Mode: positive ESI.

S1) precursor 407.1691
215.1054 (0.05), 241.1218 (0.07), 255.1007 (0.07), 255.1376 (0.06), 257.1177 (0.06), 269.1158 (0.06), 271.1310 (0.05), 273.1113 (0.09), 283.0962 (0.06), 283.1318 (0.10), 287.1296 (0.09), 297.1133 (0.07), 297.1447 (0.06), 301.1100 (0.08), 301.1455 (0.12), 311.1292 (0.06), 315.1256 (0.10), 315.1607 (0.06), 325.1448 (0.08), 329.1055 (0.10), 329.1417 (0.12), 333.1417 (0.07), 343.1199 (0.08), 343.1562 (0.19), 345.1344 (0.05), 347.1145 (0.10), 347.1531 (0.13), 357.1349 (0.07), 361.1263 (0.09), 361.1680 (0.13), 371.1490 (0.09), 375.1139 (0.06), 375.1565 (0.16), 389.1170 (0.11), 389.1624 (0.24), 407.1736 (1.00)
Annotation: No annotation. Observed at 4.7 min.

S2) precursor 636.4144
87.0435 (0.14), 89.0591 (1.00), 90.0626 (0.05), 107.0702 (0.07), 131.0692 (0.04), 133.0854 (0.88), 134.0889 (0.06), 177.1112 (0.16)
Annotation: Assigned ions: 177.1112 C8H17O4+, 133.0854 C6H13O3+, 131.0692 C6H11O3+, 107.0702 C4H11O3+, 89.0591 C4H9O2+, 87.0435 C4H7O2+. Ion C28H62NO14+, likely [M+NH4]+ of C28H58O14; structure open. Confidence 0.93. Observed at 4.1 min.
Candidates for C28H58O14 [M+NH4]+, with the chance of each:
CCOCCOCCOCCOCCOCCOCCOCCOCCOCCOCCOCCOCCOCCO (19%)
OCCOCCOCCOCCOCCOCCOCCCCOCCOCCOCCOCCOCCOCCO (in silico) (13%)
something else (68%)

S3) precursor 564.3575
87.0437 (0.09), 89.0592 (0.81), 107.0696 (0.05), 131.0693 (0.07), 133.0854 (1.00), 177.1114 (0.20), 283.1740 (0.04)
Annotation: Peaks explained: 177.1114 C8H17O4+, 133.0854 C6H13O3+, 89.0592 C4H9O2+, 87.0437 C4H7O2+. [M+NH4]+ of C24H50O13. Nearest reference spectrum dodecaethylene glycol, OCCOCCOCCOCCOCCOCCOCCOCCOCCOCCOCCOCCO; the fit is partial, so an isomer is as likely. Observed at 3.8 min.

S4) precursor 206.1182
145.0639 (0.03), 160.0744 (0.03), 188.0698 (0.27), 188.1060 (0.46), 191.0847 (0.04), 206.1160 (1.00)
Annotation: Main product ions: 188.1060 C12H14NO+, 160.0744 C10H10NO+, 145.0639 C10H9O+. Composition C12H16NO2+; not identified further. Confidence 0.99. Observed at 5.0 min.

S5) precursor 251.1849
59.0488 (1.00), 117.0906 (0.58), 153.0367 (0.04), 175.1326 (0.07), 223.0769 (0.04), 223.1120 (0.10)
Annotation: Peaks explained: 117.0906 C6H13O2+, 59.0488 C3H7O+. Ion C12H27O5+, likely [M+H]+ of C12H26O5; structure open. Class: Organooxygen compounds. Confidence 0.95. Observed at 4.0 min.
Candidates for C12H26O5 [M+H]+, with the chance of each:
Tetrapropylene glycol, CC(O)COC(C)COC(C)COC(C)CO (26%)
CC(O)COCC(C)OC(C)COCC(C)O (11%)
something else (63%)

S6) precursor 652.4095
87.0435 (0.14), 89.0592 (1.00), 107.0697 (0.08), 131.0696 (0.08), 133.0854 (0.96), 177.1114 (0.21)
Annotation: Fragment formulas: 177.1114 C8H17O4+, 133.0854 C6H13O3+, 131.0696 C6H11O3+, 89.0592 C4H9O2+, 87.0435 C4H7O2+. Tentative: HO-PEG14-OH (C28H58O15, [M+NH4]+), OCCOCCOCCOCCOCCOCCOCCOCCOCCOCCOCCOCCOCCOCCO, or a close isomer. Observed at 4.2 min.

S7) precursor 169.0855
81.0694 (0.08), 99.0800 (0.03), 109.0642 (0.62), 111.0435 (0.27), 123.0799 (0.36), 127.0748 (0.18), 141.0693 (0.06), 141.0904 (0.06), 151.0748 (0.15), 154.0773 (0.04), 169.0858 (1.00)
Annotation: Peaks explained: 123.0799 C8H11O+, 109.0642 C7H9O+. Ion C9H13O3+, likely [M+H]+ of C9H12O3; structure open. Confidence 0.84. Observed at 3.8 min.
Candidates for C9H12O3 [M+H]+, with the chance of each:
3-methyl-2-(3-oxobutyl)-2H-furan-5-one, CC(=O)CCC1OC(=O)C=C1C (11%)
3,5-dimethyl-5-(2-oxopropyl)furan-2-one, CC(=O)CC1(C)C=C(C)C(=O)O1 (4%)
8-oxaspiro[4.5]decane-7,9-dione, O=C1CC2(CCCC2)CC(=O)O1 (3%)
something else (82%)

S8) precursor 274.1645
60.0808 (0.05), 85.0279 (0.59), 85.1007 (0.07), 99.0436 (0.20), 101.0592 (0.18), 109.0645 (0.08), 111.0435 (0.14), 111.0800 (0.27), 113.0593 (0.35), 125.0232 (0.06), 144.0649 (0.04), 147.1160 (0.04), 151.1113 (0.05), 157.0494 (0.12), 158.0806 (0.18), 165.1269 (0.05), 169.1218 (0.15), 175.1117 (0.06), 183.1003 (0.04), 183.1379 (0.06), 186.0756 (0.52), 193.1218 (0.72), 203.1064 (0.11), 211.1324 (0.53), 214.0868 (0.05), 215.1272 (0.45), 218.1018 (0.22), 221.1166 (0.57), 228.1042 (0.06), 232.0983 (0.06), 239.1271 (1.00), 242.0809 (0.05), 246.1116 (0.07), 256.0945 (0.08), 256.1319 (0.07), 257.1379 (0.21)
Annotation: Main product ions: 239.1271 C13H19O4+, 193.1218 C12H17O2+. acylcarnitine; CAR 6:1;O; C13H23NO5; [M+H]+. Observed at 4.5 min.

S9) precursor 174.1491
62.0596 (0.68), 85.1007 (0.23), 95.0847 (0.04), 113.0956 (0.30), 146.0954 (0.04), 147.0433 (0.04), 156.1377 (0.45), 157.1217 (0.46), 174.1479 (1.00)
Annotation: Assigned ions: 157.1217 C9H17O2+, 156.1377 C9H18NO+, 113.0956 C7H13O+, 95.0847 C7H11+, 85.1007 C6H13+, 62.0596 C2H8NO+. Ion C9H20NO2+, likely [M+H]+ of C9H19NO2; structure open. Confidence 0.99. Observed at 4.8 min.
Candidates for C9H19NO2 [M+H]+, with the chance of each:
N-(2-hydroxyethyl)heptanamide, CCCCCCC(=O)NCCO (18%)
2-aminoethyl heptanoate, CCCCCCC(=O)OCCN (13%)
something else (69%)

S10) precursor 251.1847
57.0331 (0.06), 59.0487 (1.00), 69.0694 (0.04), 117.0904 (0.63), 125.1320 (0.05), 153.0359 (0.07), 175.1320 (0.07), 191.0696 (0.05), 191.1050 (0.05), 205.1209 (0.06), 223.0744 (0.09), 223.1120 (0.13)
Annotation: Main product ions: 175.1320 C9H19O3+, 117.0904 C6H13O2+, 59.0487 C3H7O+, 57.0331 C3H5O+. Ion C12H27O5+, likely [M+H]+ of C12H26O5; structure open. Confidence 0.99. Observed at 4.0 min.
Candidates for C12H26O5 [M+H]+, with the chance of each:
Tetrapropylene glycol, CC(O)COC(C)COC(C)COC(C)CO (44%)
CC(O)COC(C)COCC(C)OCC(C)O (5%)
something else (51%)

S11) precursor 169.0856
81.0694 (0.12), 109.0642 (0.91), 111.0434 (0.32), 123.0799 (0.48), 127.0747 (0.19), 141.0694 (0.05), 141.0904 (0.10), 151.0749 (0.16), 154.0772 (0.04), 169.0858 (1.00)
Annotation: Fragments: 123.0799 C8H11O+, 111.0434 C6H7O2+, 109.0642 C7H9O+. Ion C9H13O3+, likely [M+H]+ of C9H12O3; structure open. Confidence 0.95. Observed at 3.7 min.
Candidates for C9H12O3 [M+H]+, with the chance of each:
3-methyl-2-(3-oxobutyl)-2H-furan-5-one, CC(=O)CCC1OC(=O)C=C1C (40%)
3,5-dimethyl-5-(2-oxopropyl)furan-2-one, CC(=O)CC1(C)C=C(C)C(=O)O1 (10%)
CC(=O)CCC1=C(C)COC1=O (in silico) (5%)
something else (45%)

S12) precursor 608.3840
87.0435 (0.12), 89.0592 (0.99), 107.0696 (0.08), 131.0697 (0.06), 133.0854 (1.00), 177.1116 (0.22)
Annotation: Fragments: 177.1116 C8H17O4+, 133.0854 C6H13O3+, 89.0592 C4H9O2+. Level 3: C26H54O14 | [M+NH4]+ | HO-PEG13-OH or isomer | OCCOCCOCCOCCOCCOCCOCCOCCOCCOCCOCCOCCOCCO. Observed at 3.9 min.

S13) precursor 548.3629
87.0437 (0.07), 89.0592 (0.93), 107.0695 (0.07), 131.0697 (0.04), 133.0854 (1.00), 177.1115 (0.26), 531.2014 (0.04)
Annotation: Peaks explained: 177.1115 C8H17O4+, 133.0854 C6H13O3+, 131.0697 C6H11O3+, 107.0695 C4H11O3+, 89.0592 C4H9O2+, 87.0437 C4H7O2+. Ion C24H54NO12+, likely [M+NH4]+ of C24H50O12; structure open. Confidence 0.94. Observed at 3.7 min.
Candidates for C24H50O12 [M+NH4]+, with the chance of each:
CCOCCOCCOCCOCCOCCOCCOCCOCCOCCOCCOCCO (in silico) (13%)
something else (87%)

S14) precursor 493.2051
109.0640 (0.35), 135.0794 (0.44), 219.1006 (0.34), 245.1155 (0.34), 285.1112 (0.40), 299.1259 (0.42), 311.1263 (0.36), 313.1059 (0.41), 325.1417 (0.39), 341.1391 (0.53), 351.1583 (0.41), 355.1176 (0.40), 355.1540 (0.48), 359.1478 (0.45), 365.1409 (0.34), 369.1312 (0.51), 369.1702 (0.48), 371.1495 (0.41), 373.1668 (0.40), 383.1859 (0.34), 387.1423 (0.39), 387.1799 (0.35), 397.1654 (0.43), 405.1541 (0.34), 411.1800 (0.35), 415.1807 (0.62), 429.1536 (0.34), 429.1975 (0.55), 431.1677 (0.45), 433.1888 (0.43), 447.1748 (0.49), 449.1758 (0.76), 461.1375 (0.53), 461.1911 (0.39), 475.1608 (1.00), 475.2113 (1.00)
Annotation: Not annotated. Observed at 5.2 min.

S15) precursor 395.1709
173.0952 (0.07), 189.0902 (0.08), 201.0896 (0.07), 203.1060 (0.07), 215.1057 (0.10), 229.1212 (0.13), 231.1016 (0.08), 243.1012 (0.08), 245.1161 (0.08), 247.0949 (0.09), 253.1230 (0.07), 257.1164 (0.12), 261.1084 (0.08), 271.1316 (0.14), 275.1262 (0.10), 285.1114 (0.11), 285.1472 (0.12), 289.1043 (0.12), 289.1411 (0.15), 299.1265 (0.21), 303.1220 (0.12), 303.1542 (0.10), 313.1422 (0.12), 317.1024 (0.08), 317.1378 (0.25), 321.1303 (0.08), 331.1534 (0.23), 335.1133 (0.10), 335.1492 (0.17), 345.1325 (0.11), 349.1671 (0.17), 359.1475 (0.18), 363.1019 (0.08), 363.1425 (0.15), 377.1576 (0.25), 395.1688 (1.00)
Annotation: Main product ions: 377.1576 C20H25O7+, 359.1475 C20H23O6+, 331.1534 C19H23O5+, 317.1378 C18H21O5+, 299.1265 C18H19O4+, 289.1411 C17H21O4+. Ion C20H27O8+, likely [M+H]+ of C20H26O8; structure open. Confidence 0.96. Observed at 5.4 min.

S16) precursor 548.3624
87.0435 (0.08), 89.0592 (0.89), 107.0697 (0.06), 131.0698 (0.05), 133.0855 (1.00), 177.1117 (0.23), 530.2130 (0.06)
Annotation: Fragments: 177.1117 C8H17O4+, 133.0855 C6H13O3+, 89.0592 C4H9O2+, 87.0435 C4H7O2+. Ion C24H54NO12+, likely [M+NH4]+ of C24H50O12; structure open. Confidence 0.94. Observed at 3.6 min.
Candidates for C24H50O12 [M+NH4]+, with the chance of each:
CCOCCOCCOCCOCCOCCOCCOCCOCCOCCOCCOCCO (in silico) (13%)
something else (87%)

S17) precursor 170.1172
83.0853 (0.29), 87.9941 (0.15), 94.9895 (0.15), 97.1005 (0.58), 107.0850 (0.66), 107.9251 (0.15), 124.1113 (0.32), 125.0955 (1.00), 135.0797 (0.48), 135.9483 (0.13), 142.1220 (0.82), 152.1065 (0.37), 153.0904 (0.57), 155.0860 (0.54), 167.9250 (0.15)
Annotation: Fragment formulas: 142.1220 C8H16NO+, 125.0955 C8H13O+, 107.0850 C8H11+, 97.1005 C7H13+. Composition C9H16NO2+; not identified further. Confidence 1.00. Observed at 5.0 min.
Candidates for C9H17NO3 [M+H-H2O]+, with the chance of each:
9-amino-9-oxononanoic acid, NC(=O)CCCCCCCC(=O)O (10%)
something else (90%)

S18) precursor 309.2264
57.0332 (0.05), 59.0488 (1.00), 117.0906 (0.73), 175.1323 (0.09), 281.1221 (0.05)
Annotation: Main product ions: 175.1323 C9H19O3+, 117.0906 C6H13O2+, 59.0488 C3H7O+, 57.0332 C3H5O+. Composition C15H33O6+; not identified further. Confidence 1.00. Observed at 4.8 min.

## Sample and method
Source given for the study: environmental samples
Acquired on: Q Exactive
Material: deep seawater dissolved organic matter
Setting: GOSHIP cruise, Pacific, deep water (>500 m)
Study: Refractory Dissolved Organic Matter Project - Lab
